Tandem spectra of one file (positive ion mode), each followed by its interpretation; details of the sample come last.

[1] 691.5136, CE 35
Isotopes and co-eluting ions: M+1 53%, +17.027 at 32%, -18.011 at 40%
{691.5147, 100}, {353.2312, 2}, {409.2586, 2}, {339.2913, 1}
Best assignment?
C39H72NaO8+; most likely C39H72O8 as [M+Na]+. No structure assigned. Estimated probability 0.95. Observed at 3.5 min.
Assigned peaks: 409.2586 C23H37O6+ | 691.5147 C39H72NaO8+ (precursor)

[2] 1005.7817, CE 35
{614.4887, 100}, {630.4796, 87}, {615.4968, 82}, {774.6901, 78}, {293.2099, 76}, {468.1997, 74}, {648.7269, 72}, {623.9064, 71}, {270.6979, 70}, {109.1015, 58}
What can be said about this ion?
Unassigned. Observed at 4.1 min.

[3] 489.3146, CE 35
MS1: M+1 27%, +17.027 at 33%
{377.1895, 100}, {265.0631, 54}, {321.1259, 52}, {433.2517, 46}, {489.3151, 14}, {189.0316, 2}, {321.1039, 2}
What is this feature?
C29H46O4P+; most likely C29H45O4P as [M+H]+. No structure assigned. Class: Organic phosphoric acids and derivatives. Estimated probability 0.94. Observed at 4.0 min.
Assigned peaks: 265.0631 C13H14O4P+ | 321.1259 C17H22O4P+ | 377.1895 C21H30O4P+ | 433.2517 C25H38O4P+ loss of C4H8 | 489.3151 C29H46O4P+ (precursor)
Candidates for C29H45O4P [M+H]+, with the chance of each: bis(2,4-ditert-butylphenyl) methyl phosphate, COP(=O)(Oc1ccc(C(C)(C)C)cc1C(C)(C)C)Oc1ccc(C(C)(C)C)cc1C(C)(C)C (0.30) | Cc1cc(C(C)(C)C)c(OP(=O)(O)Oc2ccc(C(C)(C)C)cc2C(C)(C)C)c(C(C)(C)C)c1 (in silico) (0.08) | none of these (0.62)

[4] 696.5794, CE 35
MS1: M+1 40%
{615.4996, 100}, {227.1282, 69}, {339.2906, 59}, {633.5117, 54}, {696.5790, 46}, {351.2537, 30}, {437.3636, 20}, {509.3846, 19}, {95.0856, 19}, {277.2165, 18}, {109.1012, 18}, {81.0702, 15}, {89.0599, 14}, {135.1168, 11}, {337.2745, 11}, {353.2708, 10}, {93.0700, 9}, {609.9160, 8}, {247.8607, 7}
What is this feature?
C41H78NO7+; most likely C41H74O7 as [M+NH4]+. No structure assigned. Estimated probability 0.81. Observed at 4.0 min.
Assigned peaks: 81.0702 C6H9+ | 93.0700 C7H9+ | 95.0856 C7H11+ | 109.1012 C8H13+ | 227.1282 C12H19O4+ | 277.2165 C18H29O2+ | 337.2745 C21H37O3+ | 339.2906 C21H39O3+ | 351.2537 C21H35O4+ | 353.2708 C24H35NO+• | 437.3636 C27H49O4+ | 509.3846 C30H53O6+ | 615.4996 C39H67O5+ loss of C2H11NO2 | 633.5117 C39H69O6+ loss of C2H9NO | 696.5790 C41H78NO7+ (precursor)

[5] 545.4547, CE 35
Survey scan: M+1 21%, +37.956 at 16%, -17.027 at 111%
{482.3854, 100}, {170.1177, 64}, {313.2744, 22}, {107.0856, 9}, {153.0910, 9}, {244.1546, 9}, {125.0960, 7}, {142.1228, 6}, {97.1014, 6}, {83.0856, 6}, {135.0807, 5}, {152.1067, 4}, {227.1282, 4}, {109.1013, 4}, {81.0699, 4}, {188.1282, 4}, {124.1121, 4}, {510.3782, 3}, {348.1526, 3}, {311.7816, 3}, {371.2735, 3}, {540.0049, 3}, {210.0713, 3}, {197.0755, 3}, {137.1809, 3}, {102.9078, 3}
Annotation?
C30H61N2O6+; most likely C30H57NO6 as [M+NH4]+. No structure assigned. Estimated probability 0.96. Observed at 2.9 min.
Assigned peaks: 83.0856 C6H11+ | 97.1014 C7H13+ | 107.0856 C8H11+ | 125.0960 C8H13O+ | 135.0807 C9H11O+ | 142.1228 C8H16NO+ | 152.1067 C9H14NO+ | 153.0910 C9H13O2+ | 170.1177 C9H16NO2+ | 227.1282 C12H19O4+ | 244.1546 C12H22NO4+ | 313.2744 C19H37O3+ | 482.3854 C28H52NO5+ loss of C2H9NO
Candidates for C30H57NO6 [M+NH4]+, with the chance of each: CCCCCCCCCCCCCCCCCC(=O)OC(CO)COC(=O)CCCCCCCC(N)=O (in silico) (0.09) | CCCCCCCCCCCCCCCCCC(=O)OCC(CO)OC(=O)CCCCCCCC(N)=O (in silico) (0.06) | none of these (0.85)

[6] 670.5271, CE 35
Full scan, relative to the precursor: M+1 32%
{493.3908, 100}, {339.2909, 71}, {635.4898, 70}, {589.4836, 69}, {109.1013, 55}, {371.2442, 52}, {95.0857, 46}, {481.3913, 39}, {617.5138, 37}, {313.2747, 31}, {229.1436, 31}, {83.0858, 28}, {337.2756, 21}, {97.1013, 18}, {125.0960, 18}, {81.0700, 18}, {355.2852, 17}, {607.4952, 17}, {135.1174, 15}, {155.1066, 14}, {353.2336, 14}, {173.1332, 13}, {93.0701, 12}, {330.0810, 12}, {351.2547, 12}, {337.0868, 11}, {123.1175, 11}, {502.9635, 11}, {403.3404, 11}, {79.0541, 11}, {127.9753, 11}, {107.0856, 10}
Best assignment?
Ion formula C38H72NO8+; adduct and structure open. Estimated probability 0.98. Observed at 3.7 min.
Assigned peaks: 79.0541 C6H7+ | 81.0700 C6H9+ | 83.0858 C6H11+ | 93.0701 C7H9+ | 95.0857 C7H11+ | 97.1013 C7H13+ | 107.0856 C8H11+ | 109.1013 C8H13+ | 123.1175 C9H15+ | 125.0960 C8H13O+ | 155.1066 C9H15O2+ | 173.1332 C13H17+ | 229.1436 C12H21O4+ | 313.2747 C19H37O3+ | 337.2756 C24H35N+• | 339.2909 C21H39O3+ | 351.2547 C21H35O4+ | 353.2336 C20H33O5+ | 355.2852 C21H39O4+ | 371.2442 C20H35O6+ | 403.3404 C23H47O5+ | 481.3913 C29H53O5+ | 493.3908 C30H53O5+ | 589.4836 C37H65O5+ loss of CH7NO3 | 607.4952 C37H67O6+ loss of CH5NO2 | 635.4898 C38H67O7+ loss of H2O + NH3

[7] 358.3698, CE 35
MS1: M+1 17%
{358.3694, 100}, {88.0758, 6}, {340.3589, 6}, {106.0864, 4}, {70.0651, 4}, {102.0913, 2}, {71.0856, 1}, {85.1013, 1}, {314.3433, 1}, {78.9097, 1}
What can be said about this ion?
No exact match. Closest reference: Lauryldiethanolamine, CCCCCCCCCCCCN(CCO)CCO ([M+H]+ 274.2741), shifted by +84.0939 (+C6H12). Ion C22H48NO2+, neutral C22H47NO2. The link is tentative. Observed at 2.9 min.
Assigned peaks: 70.0651 C4H8N+ | 71.0856 C5H11+ | 85.1013 C6H13+ | 88.0758 C4H10NO+ | 102.0913 C5H12NO+ | 106.0864 C4H12NO2+ | 314.3433 C20H44NO+ loss of C2H4O | 340.3589 C22H46NO+ loss of H2O | 358.3694 C22H48NO2+ (precursor)

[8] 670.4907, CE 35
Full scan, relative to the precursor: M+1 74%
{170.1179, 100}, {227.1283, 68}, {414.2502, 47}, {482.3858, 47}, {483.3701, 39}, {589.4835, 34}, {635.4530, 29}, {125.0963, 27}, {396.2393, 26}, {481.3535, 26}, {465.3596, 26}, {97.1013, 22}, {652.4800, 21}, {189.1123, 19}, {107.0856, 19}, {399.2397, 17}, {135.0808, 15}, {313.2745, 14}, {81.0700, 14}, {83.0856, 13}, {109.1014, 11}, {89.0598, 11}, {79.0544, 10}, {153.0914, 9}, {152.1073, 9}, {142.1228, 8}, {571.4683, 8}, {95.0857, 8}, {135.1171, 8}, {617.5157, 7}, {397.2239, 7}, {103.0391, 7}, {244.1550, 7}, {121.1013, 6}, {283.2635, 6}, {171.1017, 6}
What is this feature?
C37H68NO9+; most likely C37H67NO9 as [M+H]+. No structure assigned. Class: Glycerolipids. Estimated probability 0.94. Observed at 3.0 min.
Assigned peaks: 79.0544 C6H7+ | 81.0700 C6H9+ | 83.0856 C6H11+ | 95.0857 C7H11+ | 97.1013 C7H13+ | 103.0391 C4H7O3+ | 107.0856 C8H11+ | 109.1014 C8H13+ | 125.0963 C8H13O+ | 135.0808 C9H11O+ | 142.1228 C8H16NO+ | 152.1073 C9H14NO+ | 153.0914 C9H13O2+ | 170.1179 C9H16NO2+ | 171.1017 C9H15O3+ | 189.1123 C9H17O4+ | 227.1283 C12H19O4+ | 244.1550 C12H22NO4+ | 283.2635 C18H35O2+ | 313.2745 C19H37O3+ | 396.2393 C21H34NO6+ | 397.2239 C21H33O7+ | 399.2397 C21H35O7+ | 414.2502 C21H36NO7+ | 465.3596 C28H49O5+ | 481.3535 C28H49O6+ | 482.3858 C28H52NO5+ | 483.3701 C28H51O6+ | 635.4530 C37H63O8+ loss of H2O + NH3 | 652.4800 C37H66NO8+ loss of H2O

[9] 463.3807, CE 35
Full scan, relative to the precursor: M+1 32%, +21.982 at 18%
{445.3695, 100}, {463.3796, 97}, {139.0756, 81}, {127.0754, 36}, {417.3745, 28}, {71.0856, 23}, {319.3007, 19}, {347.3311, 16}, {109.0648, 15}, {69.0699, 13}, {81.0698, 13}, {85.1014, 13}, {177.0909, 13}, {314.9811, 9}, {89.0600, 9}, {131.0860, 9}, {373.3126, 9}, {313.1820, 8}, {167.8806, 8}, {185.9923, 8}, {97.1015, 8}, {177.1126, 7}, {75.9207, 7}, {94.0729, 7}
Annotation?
Tentative composition C29H51O4+. Estimated probability 0.58. Observed at 3.9 min.
Assigned peaks: 69.0699 C5H9+ | 71.0856 C5H11+ | 81.0698 C6H9+ | 85.1014 C6H13+ | 97.1015 C7H13+ | 109.0648 C7H9O+ | 127.0754 C7H11O2+ | 131.0860 C10H11+ | 139.0756 C8H11O2+ | 177.0909 C11H13O2+ | 319.3007 C22H39O+ | 347.3311 C24H43O+ | 417.3745 C28H49O2+ loss of CH2O2 | 445.3695 C29H49O3+ loss of H2O | 463.3796 C29H51O4+ (precursor)
Candidates for C29H50O4 [M+H]+, with the chance of each: Alpha-Tocospiro A, CC(=O)C1(O)C(C)=C(C)C(=O)C12CCC(C)(CCCC(C)CCCC(C)CCCC(C)C)O2 (0.24) | CC(=O)C12OC(C)(CCCC(C)CCCC(C)CCCC(C)C)CCC1(O)C(=O)C(C)=C2C (0.07) | CC1=C(C)C(=O)C2(C)OC(C)(CCCC(C)CCCC(C)CCCC(C)C)CCC2(O)C1=O (0.05) | CC1=C(C)C(=O)C2(CCC(C)(O)CCCC(C)CCCC(C)CCCC(C)C)OC2(C)C1=O (0.05) | CC1=C(C)C(=O)C2(CCC(C)(CCCC(C)CCCC(C)CCCC(C)C)O2)C(C)(O)C1=O (0.05) | none of these (0.54)

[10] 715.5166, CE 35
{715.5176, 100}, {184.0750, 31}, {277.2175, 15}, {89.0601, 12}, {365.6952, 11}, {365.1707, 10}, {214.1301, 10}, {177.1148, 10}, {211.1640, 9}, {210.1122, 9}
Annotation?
Unknown. Observed at 4.0 min.

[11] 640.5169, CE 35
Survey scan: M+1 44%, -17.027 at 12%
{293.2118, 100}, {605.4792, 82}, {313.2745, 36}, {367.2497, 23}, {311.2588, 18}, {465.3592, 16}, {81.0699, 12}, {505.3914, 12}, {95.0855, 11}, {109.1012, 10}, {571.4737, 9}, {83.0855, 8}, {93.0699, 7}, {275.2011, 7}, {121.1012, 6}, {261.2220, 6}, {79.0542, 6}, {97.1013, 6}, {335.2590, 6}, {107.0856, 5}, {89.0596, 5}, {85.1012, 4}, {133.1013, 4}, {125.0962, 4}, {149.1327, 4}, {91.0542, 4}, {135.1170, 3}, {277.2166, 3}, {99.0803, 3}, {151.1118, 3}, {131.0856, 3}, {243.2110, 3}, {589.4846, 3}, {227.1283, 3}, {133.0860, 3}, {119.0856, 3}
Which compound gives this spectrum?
Tentative composition C37H70NO7+. Estimated probability 0.88. Observed at 4.4 min.
Assigned peaks: 79.0542 C6H7+ | 81.0699 C6H9+ | 83.0855 C6H11+ | 85.1012 C6H13+ | 93.0699 C7H9+ | 95.0855 C7H11+ | 97.1013 C7H13+ | 107.0856 C8H11+ | 109.1012 C8H13+ | 261.2220 C18H29O+ | 275.2011 C18H27O2+ | 293.2118 C18H29O3+ | 311.2588 C19H35O3+ | 313.2745 C19H37O3+ | 335.2590 C21H35O3+ | 367.2497 C21H35O5+ | 465.3592 C28H49O5+ | 605.4792 C37H65O6+ loss of H2O + NH3

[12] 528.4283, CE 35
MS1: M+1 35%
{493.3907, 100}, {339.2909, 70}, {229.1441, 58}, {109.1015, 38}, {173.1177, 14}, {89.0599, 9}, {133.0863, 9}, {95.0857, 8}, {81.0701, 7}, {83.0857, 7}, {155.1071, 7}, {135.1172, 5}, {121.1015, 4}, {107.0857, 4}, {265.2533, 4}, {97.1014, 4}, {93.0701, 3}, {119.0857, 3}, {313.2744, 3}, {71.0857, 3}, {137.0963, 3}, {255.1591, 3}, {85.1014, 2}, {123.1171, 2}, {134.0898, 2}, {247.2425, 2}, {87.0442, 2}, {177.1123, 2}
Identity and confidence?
Ion formula C30H58NO6+; adduct and structure open. Class: Glycerolipids. Estimated probability 1.00. Observed at 3.5 min.
Assigned peaks: 81.0701 C6H9+ | 83.0857 C6H11+ | 95.0857 C7H11+ | 97.1014 C7H13+ | 107.0857 C8H11+ | 109.1015 C8H13+ | 155.1071 C9H15O2+ | 173.1177 C9H17O3+ | 229.1441 C12H21O4+ | 265.2533 C18H33O+ | 339.2909 C21H39O3+ | 493.3907 C30H53O5+ loss of H2O + NH3

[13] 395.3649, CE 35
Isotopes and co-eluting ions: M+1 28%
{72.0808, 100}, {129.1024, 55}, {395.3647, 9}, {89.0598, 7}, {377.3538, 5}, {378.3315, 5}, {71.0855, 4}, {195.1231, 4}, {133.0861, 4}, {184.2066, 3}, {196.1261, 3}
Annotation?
Level 4: C24H47N2O2+. Observed at 3.7 min.
Assigned peaks: 71.0855 C5H11+ | 72.0808 C4H10N+ | 129.1024 C6H13N2O+ | 377.3538 C24H45N2O+ loss of H2O | 395.3647 C24H47N2O2+ (precursor)

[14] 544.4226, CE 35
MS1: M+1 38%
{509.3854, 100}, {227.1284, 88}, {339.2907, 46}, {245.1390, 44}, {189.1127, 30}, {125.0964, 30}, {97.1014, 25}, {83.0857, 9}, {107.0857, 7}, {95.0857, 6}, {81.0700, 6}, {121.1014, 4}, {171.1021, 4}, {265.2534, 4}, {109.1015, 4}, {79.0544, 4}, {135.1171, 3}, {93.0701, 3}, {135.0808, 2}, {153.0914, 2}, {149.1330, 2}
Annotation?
Ion formula C30H58NO7+; adduct and structure open. Class: Glycerolipids. Estimated probability 1.00. Observed at 3.2 min.
Assigned peaks: 81.0700 C6H9+ | 83.0857 C6H11+ | 95.0857 C7H11+ | 97.1014 C7H13+ | 107.0857 C8H11+ | 125.0964 C8H13O+ | 171.1021 C9H15O3+ | 189.1127 C9H17O4+ | 227.1284 C12H19O4+ | 245.1390 C12H21O5+ | 265.2534 C18H33O+ | 339.2907 C21H39O3+ | 509.3854 C30H53O6+ loss of H2O + NH3

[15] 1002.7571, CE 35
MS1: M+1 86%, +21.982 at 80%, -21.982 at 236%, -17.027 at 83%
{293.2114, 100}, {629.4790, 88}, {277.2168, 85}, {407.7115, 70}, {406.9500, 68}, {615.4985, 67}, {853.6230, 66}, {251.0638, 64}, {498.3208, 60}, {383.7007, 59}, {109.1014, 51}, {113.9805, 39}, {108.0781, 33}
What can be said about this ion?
No annotation. Observed at 4.1 min.

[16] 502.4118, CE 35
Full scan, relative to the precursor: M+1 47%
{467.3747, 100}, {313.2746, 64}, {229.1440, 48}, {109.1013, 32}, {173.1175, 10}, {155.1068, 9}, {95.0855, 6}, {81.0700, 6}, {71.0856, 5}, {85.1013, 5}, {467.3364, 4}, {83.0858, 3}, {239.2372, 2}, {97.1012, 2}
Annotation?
Tentative composition C28H56NO6+. Observed at 3.5 min.
Assigned peaks: 71.0856 C5H11+ | 81.0700 C6H9+ | 85.1013 C6H13+ | 95.0855 C7H11+ | 109.1013 C8H13+ | 155.1068 C9H15O2+ | 173.1175 C9H17O3+ | 229.1440 C12H21O4+ | 313.2746 C19H37O3+ | 467.3747 C28H51O5+ loss of H2O + NH3

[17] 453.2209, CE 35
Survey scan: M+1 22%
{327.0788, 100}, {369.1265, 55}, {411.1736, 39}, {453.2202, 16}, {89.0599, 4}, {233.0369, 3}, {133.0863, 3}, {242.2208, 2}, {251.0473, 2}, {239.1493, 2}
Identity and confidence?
Ion formula C27H34O4P+; adduct and structure open. Estimated probability 0.99. Observed at 3.0 min.
Assigned peaks: 327.0788 C18H16O4P+ | 369.1265 C21H22O4P+ loss of C6H12 | 411.1736 C24H28O4P+ loss of C3H6 | 453.2202 C27H34O4P+ (precursor)

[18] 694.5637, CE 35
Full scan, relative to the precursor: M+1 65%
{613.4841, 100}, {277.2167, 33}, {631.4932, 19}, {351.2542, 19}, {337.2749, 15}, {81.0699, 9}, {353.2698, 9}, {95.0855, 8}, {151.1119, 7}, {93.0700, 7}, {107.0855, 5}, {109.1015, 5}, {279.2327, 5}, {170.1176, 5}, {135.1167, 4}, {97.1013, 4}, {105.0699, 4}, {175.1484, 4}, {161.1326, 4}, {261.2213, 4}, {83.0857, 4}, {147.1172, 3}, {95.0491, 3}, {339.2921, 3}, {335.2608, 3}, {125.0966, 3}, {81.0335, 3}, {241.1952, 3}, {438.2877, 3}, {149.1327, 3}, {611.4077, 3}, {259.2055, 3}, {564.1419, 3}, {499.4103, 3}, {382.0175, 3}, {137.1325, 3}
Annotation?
Tentative composition C41H76NO7+. Estimated probability 0.62. Observed at 3.2 min.
Assigned peaks: 81.0699 C6H9+ | 93.0700 C7H9+ | 95.0855 C7H11+ | 107.0855 C8H11+ | 109.1015 C8H13+ | 151.1119 C10H15O+ | 170.1176 C9H16NO2+ | 277.2167 C18H29O2+ | 279.2327 C18H31O2+ | 337.2749 C21H37O3+ | 351.2542 C21H35O4+ | 353.2698 C21H37O4+ | 613.4841 C39H65O5+ loss of C2H11NO2 | 631.4932 C39H67O6+ loss of C2H9NO

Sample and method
Source: Homo sapiens
MS platform: Obitrap ID-X Tribrid
Clinical group: deceased body donor
Material: tibial bone
Method: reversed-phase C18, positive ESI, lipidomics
Decomposition stage: Fresh
Time: 2-10 days (fresh, pre-placement)
Project: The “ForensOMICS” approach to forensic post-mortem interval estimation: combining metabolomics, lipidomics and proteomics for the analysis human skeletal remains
